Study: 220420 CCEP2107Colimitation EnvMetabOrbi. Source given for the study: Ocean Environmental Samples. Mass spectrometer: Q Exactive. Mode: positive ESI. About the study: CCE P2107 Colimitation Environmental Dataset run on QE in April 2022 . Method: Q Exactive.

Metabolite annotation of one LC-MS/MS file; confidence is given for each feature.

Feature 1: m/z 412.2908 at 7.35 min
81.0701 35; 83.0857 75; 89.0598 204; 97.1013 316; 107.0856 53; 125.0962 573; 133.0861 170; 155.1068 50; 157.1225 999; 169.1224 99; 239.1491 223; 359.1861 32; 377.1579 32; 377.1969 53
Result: C19H42NO8+; most likely C19H38O8 as [M+NH4]+. No structure assigned.
Peak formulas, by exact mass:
  83.0857: C6H11+
  89.0598: C4H9O2+
  97.1013: C7H13+
  107.0856: C8H11+
  125.0962: C8H13O+
  155.1068: C9H15O2+
  157.1225: C9H17O2+
  169.1224: C10H17O2+
  239.1491: C10H23O6+

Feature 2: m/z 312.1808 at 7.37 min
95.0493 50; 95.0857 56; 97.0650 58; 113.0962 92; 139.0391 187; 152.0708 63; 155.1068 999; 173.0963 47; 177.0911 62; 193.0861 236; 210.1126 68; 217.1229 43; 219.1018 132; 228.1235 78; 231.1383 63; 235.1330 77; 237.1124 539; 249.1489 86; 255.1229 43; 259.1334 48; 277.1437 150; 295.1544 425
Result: C16H26NO5+; most likely C16H22O5 as [M+NH4]+. No structure assigned.
Peak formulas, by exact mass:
  95.0493: C6H7O+
  95.0857: C7H11+
  97.0650: C6H9O+
  113.0962: C7H13O+
  139.0391: C7H7O3+
  152.0708: C8H10NO2+
  155.1068: C9H15O2+
  177.0911: C11H13O2+
  193.0861: C11H13O3+
  210.1126: C11H16NO3+
  217.1229: C14H17O2+
  219.1018: C13H15O3+
  228.1235: C11H18NO4+
  231.1383: C15H19O2+
  235.1330: C14H19O3+
  237.1124: C13H17O4+
  249.1489: C15H21O3+
  255.1229: C13H19O5+
  259.1334: C16H19O3+
  277.1437: C16H21O4+
  295.1544: C16H23O5+

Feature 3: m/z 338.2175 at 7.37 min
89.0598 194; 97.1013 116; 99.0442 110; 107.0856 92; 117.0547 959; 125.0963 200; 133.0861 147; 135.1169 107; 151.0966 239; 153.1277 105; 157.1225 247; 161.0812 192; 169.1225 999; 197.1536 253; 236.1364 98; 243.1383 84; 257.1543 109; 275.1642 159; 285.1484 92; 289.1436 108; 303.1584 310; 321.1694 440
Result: C15H32NO7+; most likely C15H28O7 as [M+NH4]+. No structure assigned.
Peak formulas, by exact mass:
  89.0598: C4H9O2+
  97.1013: C7H13+
  99.0442: C5H7O2+
  107.0856: C8H11+
  117.0547: C5H9O3+
  125.0963: C8H13O+
  135.1169: C10H15+
  151.0966: C6H15O4+
  153.1277: C10H17O+
  157.1225: C9H17O2+
  161.0812: C7H13O4+
  169.1225: C10H17O2+
  197.1536: C12H21O2+

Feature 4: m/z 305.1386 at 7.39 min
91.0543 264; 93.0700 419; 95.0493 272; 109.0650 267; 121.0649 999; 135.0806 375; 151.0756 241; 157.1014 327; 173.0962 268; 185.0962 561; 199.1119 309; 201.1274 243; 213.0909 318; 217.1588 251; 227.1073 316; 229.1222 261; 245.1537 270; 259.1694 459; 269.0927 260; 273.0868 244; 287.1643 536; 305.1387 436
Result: The ion is C17H21O5+.
Peak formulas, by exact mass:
  91.0543: C7H7+
  93.0700: C7H9+
  95.0493: C6H7O+
  109.0650: C7H9O+
  121.0649: C8H9O+
  135.0806: C9H11O+
  151.0756: C9H11O2+
  157.1014: C12H13+
  173.0962: C12H13O+
  185.0962: C13H13O+
  199.1119: C14H15O+
  201.1274: C14H17O+
  213.0909: C14H13O2+
  217.1588: C15H21O+
  227.1073: C15H15O2+
  229.1222: C15H17O2+
  305.1387: C17H21O5+ precursor

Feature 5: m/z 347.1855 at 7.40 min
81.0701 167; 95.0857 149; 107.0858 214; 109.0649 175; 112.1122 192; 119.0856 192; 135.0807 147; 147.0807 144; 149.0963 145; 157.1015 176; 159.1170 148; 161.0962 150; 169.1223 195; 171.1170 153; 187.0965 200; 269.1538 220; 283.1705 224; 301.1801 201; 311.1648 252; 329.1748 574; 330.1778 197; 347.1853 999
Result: The ion is C20H27O5+.
Peak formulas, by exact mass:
  81.0701: C6H9+
  95.0857: C7H11+
  107.0858: C8H11+
  109.0649: C7H9O+
  119.0856: C9H11+
  135.0807: C9H11O+
  147.0807: C10H11O+
  149.0963: C10H13O+
  157.1015: C12H13+
  159.1170: C12H15+
  161.0962: C11H13O+
  169.1223: C10H17O2+
  171.1170: C13H15+
  187.0965: C9H15O4+
  269.1538: C18H21O2+
  283.1705: C19H23O2+
  301.1801: C19H25O3+
  311.1648: C20H23O3+
  329.1748: C20H25O4+
  347.1853: C20H27O5+ precursor

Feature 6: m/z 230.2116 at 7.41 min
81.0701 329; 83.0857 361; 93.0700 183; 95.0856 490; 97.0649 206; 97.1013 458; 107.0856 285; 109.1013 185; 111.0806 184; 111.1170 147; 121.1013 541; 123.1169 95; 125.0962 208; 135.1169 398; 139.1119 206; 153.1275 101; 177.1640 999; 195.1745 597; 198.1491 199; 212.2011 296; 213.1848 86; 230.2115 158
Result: The ion is C13H28NO2+.
Peak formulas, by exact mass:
  81.0701: C6H9+
  83.0857: C6H11+
  93.0700: C7H9+
  95.0856: C7H11+
  97.0649: C6H9O+
  97.1013: C7H13+
  107.0856: C8H11+
  109.1013: C8H13+
  111.0806: C7H11O+
  111.1170: C8H15+
  123.1169: C9H15+
  125.0962: C8H13O+
  135.1169: C10H15+
  153.1275: C10H17O+
  177.1640: C13H21+
  195.1745: C13H23O+
  212.2011: C13H26NO+
  213.1848: C13H25O2+
  230.2115: C13H28NO2+ precursor

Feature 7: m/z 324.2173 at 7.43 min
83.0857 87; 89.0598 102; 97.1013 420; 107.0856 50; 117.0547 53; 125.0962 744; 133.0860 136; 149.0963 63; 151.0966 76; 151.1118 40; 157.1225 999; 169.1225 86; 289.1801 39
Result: The ion is C18H30NO4+.
Peak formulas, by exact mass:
  83.0857: C6H11+
  97.1013: C7H13+
  107.0856: C8H11+
  117.0547: C5H9O3+
  125.0962: C8H13O+
  149.0963: C10H13O+
  151.0966: C6H15O4+
  151.1118: C10H15O+
  157.1225: C9H17O2+
  169.1225: C10H17O2+

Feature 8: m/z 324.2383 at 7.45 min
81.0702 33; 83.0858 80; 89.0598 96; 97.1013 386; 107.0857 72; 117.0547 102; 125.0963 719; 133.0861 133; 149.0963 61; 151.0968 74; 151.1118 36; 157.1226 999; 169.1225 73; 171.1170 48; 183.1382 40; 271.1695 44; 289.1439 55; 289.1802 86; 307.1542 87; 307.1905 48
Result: C15H34NO6+; most likely C15H30O6 as [M+NH4]+. No structure assigned.
Peak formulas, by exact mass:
  83.0858: C6H11+
  89.0598: C4H9O2+
  97.1013: C7H13+
  107.0857: C8H11+
  117.0547: C5H9O3+
  125.0963: C8H13O+
  149.0963: C10H13O+
  151.0968: C6H15O4+
  157.1226: C9H17O2+
  169.1225: C10H17O2+
  171.1170: C13H15+

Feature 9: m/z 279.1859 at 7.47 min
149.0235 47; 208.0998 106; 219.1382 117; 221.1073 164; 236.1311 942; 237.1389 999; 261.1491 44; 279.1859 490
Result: C19H23N2+; most likely C19H22N2 as [M+H]+. No structure assigned.
Possible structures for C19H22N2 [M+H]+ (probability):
  CCN(c1ccc(-c2cc3ccccc3[nH]2)cc1)C(C)C (in silico) (10%)
  not listed (90%)
Peak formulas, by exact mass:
  208.0998: C14H12N2+•
  221.1073: C15H13N2+
  236.1311: C16H16N2+•
  237.1389: C16H17N2+
  279.1859: C19H23N2+ precursor

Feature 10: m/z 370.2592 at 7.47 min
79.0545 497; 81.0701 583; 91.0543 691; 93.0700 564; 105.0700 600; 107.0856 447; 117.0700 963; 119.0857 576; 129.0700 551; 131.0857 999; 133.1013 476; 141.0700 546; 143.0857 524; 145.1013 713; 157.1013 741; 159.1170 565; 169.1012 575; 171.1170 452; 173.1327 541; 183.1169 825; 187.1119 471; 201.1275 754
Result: C20H36NO5+; most likely C20H32O5 as [M+NH4]+. No structure assigned.
Peak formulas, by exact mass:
  79.0545: C6H7+
  81.0701: C6H9+
  91.0543: C7H7+
  93.0700: C7H9+
  105.0700: C8H9+
  107.0856: C8H11+
  117.0700: C9H9+
  119.0857: C9H11+
  129.0700: C10H9+
  131.0857: C10H11+
  141.0700: C11H9+
  143.0857: C11H11+
  157.1013: C12H13+
  159.1170: C12H15+
  169.1012: C13H13+
  171.1170: C13H15+
  173.1327: C13H17+
  183.1169: C14H15+
  187.1119: C13H15O+
  201.1275: C14H17O+

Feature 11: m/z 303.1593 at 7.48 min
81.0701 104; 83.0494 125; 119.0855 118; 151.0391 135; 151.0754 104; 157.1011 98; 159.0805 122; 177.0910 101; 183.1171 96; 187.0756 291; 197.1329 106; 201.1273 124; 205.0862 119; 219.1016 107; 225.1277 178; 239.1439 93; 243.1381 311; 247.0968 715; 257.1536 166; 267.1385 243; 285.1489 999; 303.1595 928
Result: The ion is C18H23O4+.
Peak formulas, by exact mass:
  81.0701: C6H9+
  83.0494: C5H7O+
  119.0855: C9H11+
  151.0391: C8H7O3+
  151.0754: C9H11O2+
  157.1011: C12H13+
  159.0805: C11H11O+
  177.0910: C11H13O2+
  183.1171: C14H15+
  187.0756: C12H11O2+
  197.1329: C15H17+
  201.1273: C14H17O+
  205.0862: C12H13O3+
  219.1016: C13H15O3+
  225.1277: C16H17O+
  239.1439: C17H19O+
  243.1381: C16H19O2+
  247.0968: C14H15O4+
  257.1536: C17H21O2+
  267.1385: C18H19O2+
  285.1489: C18H21O3+
  303.1595: C18H23O4+ precursor

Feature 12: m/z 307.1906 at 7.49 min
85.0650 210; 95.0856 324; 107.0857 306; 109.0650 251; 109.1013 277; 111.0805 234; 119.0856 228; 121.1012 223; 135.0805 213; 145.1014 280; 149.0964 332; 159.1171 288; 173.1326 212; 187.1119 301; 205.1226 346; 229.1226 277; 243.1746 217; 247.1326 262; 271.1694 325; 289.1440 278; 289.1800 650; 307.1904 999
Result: The ion is C18H27O4+.
Peak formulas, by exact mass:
  85.0650: C5H9O+
  95.0856: C7H11+
  107.0857: C8H11+
  109.0650: C7H9O+
  109.1013: C8H13+
  111.0805: C7H11O+
  119.0856: C9H11+
  135.0805: C9H11O+
  149.0964: C10H13O+
  159.1171: C12H15+
  173.1326: C13H17+
  187.1119: C13H15O+
  205.1226: C13H17O2+
  229.1226: C15H17O2+
  243.1746: C17H23O+
  247.1326: C15H19O3+
  271.1694: C18H23O2+
  289.1800: C18H25O3+
  307.1904: C18H27O4+ precursor
